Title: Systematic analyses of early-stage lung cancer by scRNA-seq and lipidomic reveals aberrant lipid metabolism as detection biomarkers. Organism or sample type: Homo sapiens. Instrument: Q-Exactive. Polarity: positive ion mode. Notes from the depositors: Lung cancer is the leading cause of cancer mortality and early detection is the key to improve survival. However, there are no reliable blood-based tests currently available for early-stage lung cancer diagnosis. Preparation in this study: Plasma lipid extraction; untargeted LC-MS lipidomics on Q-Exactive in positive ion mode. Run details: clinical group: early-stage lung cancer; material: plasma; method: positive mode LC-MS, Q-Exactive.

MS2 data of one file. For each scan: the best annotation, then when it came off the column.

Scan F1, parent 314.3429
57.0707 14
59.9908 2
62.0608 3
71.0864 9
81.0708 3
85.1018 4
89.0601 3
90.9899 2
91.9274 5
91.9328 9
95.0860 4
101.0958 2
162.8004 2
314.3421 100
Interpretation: Ion C20H44NO+, likely [M+H]+ of C20H43NO; structure open. (p = 0.92). RT 305 s.
Fragment ions: m/z 57.0707 C4H9+ | m/z 62.0608 C2H8NO+ | m/z 71.0864 C5H11+ | m/z 81.0708 C6H9+ | m/z 85.1018 C6H13+ | m/z 95.0860 C7H11+ | m/z 101.0958 C6H13O+ | m/z 314.3421 C20H44NO+ (precursor)

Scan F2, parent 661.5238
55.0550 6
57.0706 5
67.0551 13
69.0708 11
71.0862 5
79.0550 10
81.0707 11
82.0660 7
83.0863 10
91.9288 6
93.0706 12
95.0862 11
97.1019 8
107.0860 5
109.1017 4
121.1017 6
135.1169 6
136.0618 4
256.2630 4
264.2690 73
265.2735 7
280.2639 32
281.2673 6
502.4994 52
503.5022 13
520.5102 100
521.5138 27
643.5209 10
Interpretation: C36H74N2O6P+ fits the precursor and fragments; [M+H]+ of C36H73N2O6P. Structure not assigned. RT 740 s.
Fragment ions: m/z 55.0550 C4H7+ | m/z 57.0706 C4H9+ | m/z 67.0551 C5H7+ | m/z 69.0708 C5H9+ | m/z 71.0862 C5H11+ | m/z 79.0550 C6H7+ | m/z 81.0707 C6H9+ | m/z 82.0660 C5H8N+ | m/z 83.0863 C6H11+ | m/z 93.0706 C7H9+ | m/z 95.0862 C7H11+ | m/z 97.1019 C7H13+ | m/z 107.0860 C8H11+ | m/z 109.1017 C8H13+ | m/z 121.1017 C9H13+ | m/z 135.1169 C10H15+ | m/z 256.2630 C16H34NO+ | m/z 264.2690 C18H34N+ | m/z 280.2639 C18H34NO+ | m/z 502.4994 C34H64NO+ | m/z 520.5102 C34H66NO2+ | m/z 643.5209 C36H72N2O5P+ (loss of H2O)

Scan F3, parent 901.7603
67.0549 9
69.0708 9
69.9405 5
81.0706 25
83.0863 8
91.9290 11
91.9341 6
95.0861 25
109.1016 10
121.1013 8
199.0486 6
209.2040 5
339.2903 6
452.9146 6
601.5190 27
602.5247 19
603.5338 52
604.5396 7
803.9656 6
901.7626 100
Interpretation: Best ion formula, uncertain: C55H106KO6+. RT 1044 s.
Fragment ions: m/z 67.0549 C5H7+ | m/z 69.0708 C5H9+ | m/z 81.0706 C6H9+ | m/z 83.0863 C6H11+ | m/z 95.0861 C7H11+ | m/z 109.1016 C8H13+ | m/z 121.1013 C9H13+ | m/z 339.2903 C21H39O3+ | m/z 603.5338 C39H71O4+ | m/z 901.7626 C55H106KO6+ (precursor)

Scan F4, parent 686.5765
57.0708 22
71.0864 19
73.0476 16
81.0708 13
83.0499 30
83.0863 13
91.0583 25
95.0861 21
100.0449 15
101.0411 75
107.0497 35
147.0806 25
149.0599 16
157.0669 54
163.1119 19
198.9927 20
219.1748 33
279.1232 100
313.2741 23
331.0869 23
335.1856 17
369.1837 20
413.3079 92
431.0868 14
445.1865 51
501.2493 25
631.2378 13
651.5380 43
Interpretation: Precursor ion composition C43H76NO5+; no structure assigned. RT 316 s.
Fragment ions: m/z 57.0708 C4H9+ | m/z 71.0864 C5H11+ | m/z 81.0708 C6H9+ | m/z 83.0499 C5H7O+ | m/z 83.0863 C6H11+ | m/z 95.0861 C7H11+ | m/z 107.0497 C7H7O+ | m/z 147.0806 C10H11O+ | m/z 149.0599 C9H9O2+ | m/z 163.1119 C11H15O+ | m/z 219.1748 C15H23O+ | m/z 279.1232 C15H19O5+ | m/z 313.2741 C19H37O3+ | m/z 335.1856 C19H27O5+ | m/z 413.3079 C27H41O3+ | m/z 651.5380 C43H71O4+ (loss of H2O + NH3)

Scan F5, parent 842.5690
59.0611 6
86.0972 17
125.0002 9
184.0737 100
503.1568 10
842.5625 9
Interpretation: Level 4: C49H81NO8P+. RT 605 s.
Fragment ions: m/z 86.0972 C5H12N+ | m/z 125.0002 C2H6O4P+ | m/z 184.0737 C5H15NO4P+

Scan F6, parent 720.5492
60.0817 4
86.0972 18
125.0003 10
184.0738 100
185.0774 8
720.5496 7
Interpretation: The ion is C39H79NO8P+. (p = 1.00). RT 753 s.
Fragment ions: m/z 60.0817 C3H10N+ | m/z 86.0972 C5H12N+ | m/z 125.0003 C2H6O4P+ | m/z 184.0738 C5H15NO4P+ | m/z 720.5496 C39H79NO8P+ (precursor)

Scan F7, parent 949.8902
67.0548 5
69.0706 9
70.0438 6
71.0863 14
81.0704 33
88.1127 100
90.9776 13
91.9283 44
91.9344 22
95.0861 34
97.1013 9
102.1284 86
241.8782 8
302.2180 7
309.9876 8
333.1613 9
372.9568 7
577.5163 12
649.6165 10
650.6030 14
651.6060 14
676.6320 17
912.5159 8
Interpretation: The ion is C59H117N2O6+. Another ion of the same compound would help confirm this. (p = 0.92). RT 1056 s.
Fragment ions: m/z 67.0548 C5H7+ | m/z 69.0706 C5H9+ | m/z 71.0863 C5H11+ | m/z 81.0704 C6H9+ | m/z 88.1127 C5H14N+ | m/z 95.0861 C7H11+ | m/z 97.1013 C7H13+ | m/z 102.1284 C6H16N+ | m/z 577.5163 C32H69N2O6+ | m/z 649.6165 C42H81O4+ | m/z 651.6060 C40H79N2O4+ | m/z 676.6320 C43H82NO4+

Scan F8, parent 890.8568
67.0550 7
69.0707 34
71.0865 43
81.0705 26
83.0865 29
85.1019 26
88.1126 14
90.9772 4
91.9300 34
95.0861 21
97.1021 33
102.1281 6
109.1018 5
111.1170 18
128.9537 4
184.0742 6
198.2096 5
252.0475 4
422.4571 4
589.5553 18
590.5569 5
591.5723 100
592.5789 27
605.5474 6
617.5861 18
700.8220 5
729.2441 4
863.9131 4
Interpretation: Best ion formula, uncertain: C57H112NO5+. RT 1052 s.
Fragment ions: m/z 67.0550 C5H7+ | m/z 69.0707 C5H9+ | m/z 71.0865 C5H11+ | m/z 81.0705 C6H9+ | m/z 83.0865 C6H11+ | m/z 85.1019 C6H13+ | m/z 95.0861 C7H11+ | m/z 97.1021 C7H13+ | m/z 109.1018 C8H13+ | m/z 111.1170 C8H15+ | m/z 589.5553 C39H73O3+ | m/z 591.5723 C39H75O3+ | m/z 617.5861 C41H77O3+

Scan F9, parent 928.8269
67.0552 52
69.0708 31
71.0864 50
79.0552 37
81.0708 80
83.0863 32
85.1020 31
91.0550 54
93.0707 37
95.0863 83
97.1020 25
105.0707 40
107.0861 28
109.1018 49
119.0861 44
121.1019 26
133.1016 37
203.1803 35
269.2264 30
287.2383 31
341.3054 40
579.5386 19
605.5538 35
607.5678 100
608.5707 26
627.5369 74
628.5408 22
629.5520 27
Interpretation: Ion C59H110NO6+, likely [M+NH4]+ of C59H106O6; structure open. (p = 0.99). RT 1019 s.
Fragment ions: m/z 67.0552 C5H7+ | m/z 69.0708 C5H9+ | m/z 71.0864 C5H11+ | m/z 79.0552 C6H7+ | m/z 81.0708 C6H9+ | m/z 83.0863 C6H11+ | m/z 85.1020 C6H13+ | m/z 91.0550 C7H7+ | m/z 93.0707 C7H9+ | m/z 95.0863 C7H11+ | m/z 97.1020 C7H13+ | m/z 105.0707 C8H9+ | m/z 107.0861 C8H11+ | m/z 109.1018 C8H13+ | m/z 119.0861 C9H11+ | m/z 121.1019 C9H13+ | m/z 133.1016 C10H13+ | m/z 203.1803 C15H23+ | m/z 269.2264 C20H29+ | m/z 287.2383 C20H31O+ | m/z 341.3054 C21H41O3+ | m/z 579.5386 C37H71O4+ | m/z 605.5538 C39H73O4+ | m/z 607.5678 C39H75O4+ | m/z 627.5369 C41H71O4+ | m/z 629.5520 C41H73O4+

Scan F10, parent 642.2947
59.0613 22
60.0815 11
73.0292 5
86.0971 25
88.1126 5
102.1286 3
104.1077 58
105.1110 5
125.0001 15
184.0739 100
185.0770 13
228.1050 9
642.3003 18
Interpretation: Best formula C33H36FN9O4 as [M+H]+; not identified further. RT 123 s.
Fragment ions: m/z 59.0613 C2H7N2+ | m/z 60.0815 C3H10N+ | m/z 73.0292 C3H5O2+ | m/z 86.0971 C5H12N+ | m/z 88.1126 C5H14N+ | m/z 104.1077 C5H14NO+ | m/z 228.1050 C11H15FNO3+ | m/z 642.3003 C33H37FN9O4+ (precursor)

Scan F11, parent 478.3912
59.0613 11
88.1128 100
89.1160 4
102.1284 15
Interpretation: The ion is C29H52NO4+. (p = 0.97). RT 297 s.
Fragment ions: m/z 88.1128 C5H14N+ | m/z 102.1284 C6H16N+

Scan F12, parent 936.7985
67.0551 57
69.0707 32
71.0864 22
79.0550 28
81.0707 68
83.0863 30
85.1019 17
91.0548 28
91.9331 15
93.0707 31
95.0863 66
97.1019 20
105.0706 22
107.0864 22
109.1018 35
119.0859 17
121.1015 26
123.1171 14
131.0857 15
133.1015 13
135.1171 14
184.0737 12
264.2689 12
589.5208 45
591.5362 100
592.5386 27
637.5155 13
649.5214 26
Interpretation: Ion C60H106NO6+, likely [M+NH4]+ of C60H102O6; structure open. Likely class: Glycerolipids. (p = 0.97). RT 983 s.
Fragment ions: m/z 67.0551 C5H7+ | m/z 69.0707 C5H9+ | m/z 71.0864 C5H11+ | m/z 79.0550 C6H7+ | m/z 81.0707 C6H9+ | m/z 83.0863 C6H11+ | m/z 85.1019 C6H13+ | m/z 91.0548 C7H7+ | m/z 93.0707 C7H9+ | m/z 95.0863 C7H11+ | m/z 97.1019 C7H13+ | m/z 105.0706 C8H9+ | m/z 107.0864 C8H11+ | m/z 109.1018 C8H13+ | m/z 119.0859 C9H11+ | m/z 121.1015 C9H13+ | m/z 123.1171 C9H15+ | m/z 131.0857 C10H11+ | m/z 133.1015 C10H13+ | m/z 135.1171 C10H15+ | m/z 184.0737 C9H12O4+• | m/z 264.2689 C18H34N+ | m/z 589.5208 C38H69O4+ | m/z 591.5362 C38H71O4+ | m/z 649.5214 C43H69O4+

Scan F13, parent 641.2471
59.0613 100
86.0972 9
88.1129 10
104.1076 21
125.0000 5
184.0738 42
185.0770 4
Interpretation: Formula only (level 4): C34H35F3N2O7, [M+H]+. RT 119 s.
Fragment ions: m/z 59.0613 C2H7N2+ | m/z 86.0972 C5H12N+ | m/z 88.1129 C5H14N+ | m/z 104.1076 C5H14NO+

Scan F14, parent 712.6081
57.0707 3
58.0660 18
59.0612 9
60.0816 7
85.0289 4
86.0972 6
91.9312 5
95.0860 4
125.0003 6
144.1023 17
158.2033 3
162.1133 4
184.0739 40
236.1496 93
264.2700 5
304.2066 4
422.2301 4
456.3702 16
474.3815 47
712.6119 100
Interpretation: DGTS 32:0, C42H81NO7, [M+H]+; DGTS or DGTA betaine lipid by its class-specific fragments. Sum composition; the individual chains are not resolved. RT 787 s.
Fragment ions: m/z 58.0660 C3H8N+ | m/z 95.0860 C7H11+ | m/z 144.1023 C7H14NO2+ | m/z 162.1133 C7H16NO3+ | m/z 236.1496 C10H22NO5+ | m/z 264.2700 C18H34N+ | m/z 304.2066 C22H26N+ | m/z 456.3702 C26H50NO5+ | m/z 474.3815 C26H52NO6+ | m/z 712.6119 C42H82NO7+ (precursor)

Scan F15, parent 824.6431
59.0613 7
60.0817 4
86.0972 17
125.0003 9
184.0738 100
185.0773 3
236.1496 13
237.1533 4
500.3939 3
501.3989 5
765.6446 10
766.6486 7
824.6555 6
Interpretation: [M+H]+ of DGTS 41:7, C51H85NO7 (rule-based lipid annotation). RT 825 s.
Fragment ions: m/z 236.1496 C10H22NO5+ | m/z 765.6446 C50H85O5+ (loss of CHNO2)

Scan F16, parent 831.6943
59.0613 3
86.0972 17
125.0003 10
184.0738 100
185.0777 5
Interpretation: The ion is C47H96N2O7P+. Another ion of the same compound would help confirm this. (p = 0.93). RT 827 s.
Fragment ions: m/z 86.0972 C5H12N+ | m/z 125.0003 C2H6O4P+ | m/z 184.0738 C5H15NO4P+

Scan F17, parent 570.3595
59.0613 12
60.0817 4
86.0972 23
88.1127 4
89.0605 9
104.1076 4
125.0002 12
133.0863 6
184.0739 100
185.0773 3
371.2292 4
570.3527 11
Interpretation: The ion is C30H53NO7P+. (p = 1.00). RT 190 s.
Fragment ions: m/z 60.0817 C3H10N+ | m/z 86.0972 C5H12N+ | m/z 104.1076 C5H14NO+ | m/z 125.0002 C2H6O4P+ | m/z 184.0739 C5H15NO4P+ | m/z 570.3527 C30H53NO7P+ (precursor)

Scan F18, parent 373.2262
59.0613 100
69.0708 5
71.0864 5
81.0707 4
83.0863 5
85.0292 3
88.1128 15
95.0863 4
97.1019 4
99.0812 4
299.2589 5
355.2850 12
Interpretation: The ion is C18H34N2O4P+. Another ion of the same compound would help confirm this. (p = 0.92). RT 178 s.
Fragment ions: m/z 59.0613 C2H7N2+ | m/z 69.0708 C5H9+ | m/z 71.0864 C5H11+ | m/z 83.0863 C6H11+ | m/z 88.1128 C5H14N+ | m/z 95.0863 C7H11+ | m/z 97.1019 C7H13+

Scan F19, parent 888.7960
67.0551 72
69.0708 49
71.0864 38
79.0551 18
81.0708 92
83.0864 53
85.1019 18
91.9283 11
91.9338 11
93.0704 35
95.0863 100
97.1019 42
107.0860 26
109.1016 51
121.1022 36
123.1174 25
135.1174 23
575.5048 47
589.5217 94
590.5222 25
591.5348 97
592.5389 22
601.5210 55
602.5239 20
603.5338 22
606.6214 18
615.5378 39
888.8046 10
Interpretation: Ion C56H106NO6+, likely [M+NH4]+ of C56H102O6; structure open. (p = 0.99). RT 1006 s.
Fragment ions: m/z 67.0551 C5H7+ | m/z 69.0708 C5H9+ | m/z 71.0864 C5H11+ | m/z 79.0551 C6H7+ | m/z 81.0708 C6H9+ | m/z 83.0864 C6H11+ | m/z 85.1019 C6H13+ | m/z 93.0704 C7H9+ | m/z 95.0863 C7H11+ | m/z 97.1019 C7H13+ | m/z 107.0860 C8H11+ | m/z 109.1016 C8H13+ | m/z 121.1022 C9H13+ | m/z 123.1174 C9H15+ | m/z 135.1174 C10H15+ | m/z 575.5048 C37H67O4+ | m/z 589.5217 C38H69O4+ | m/z 591.5348 C38H71O4+ | m/z 601.5210 C39H69O4+ | m/z 603.5338 C39H71O4+ | m/z 606.6214 C40H80NO2+ | m/z 615.5378 C40H71O4+ | m/z 888.8046 C56H106NO6+ (precursor)
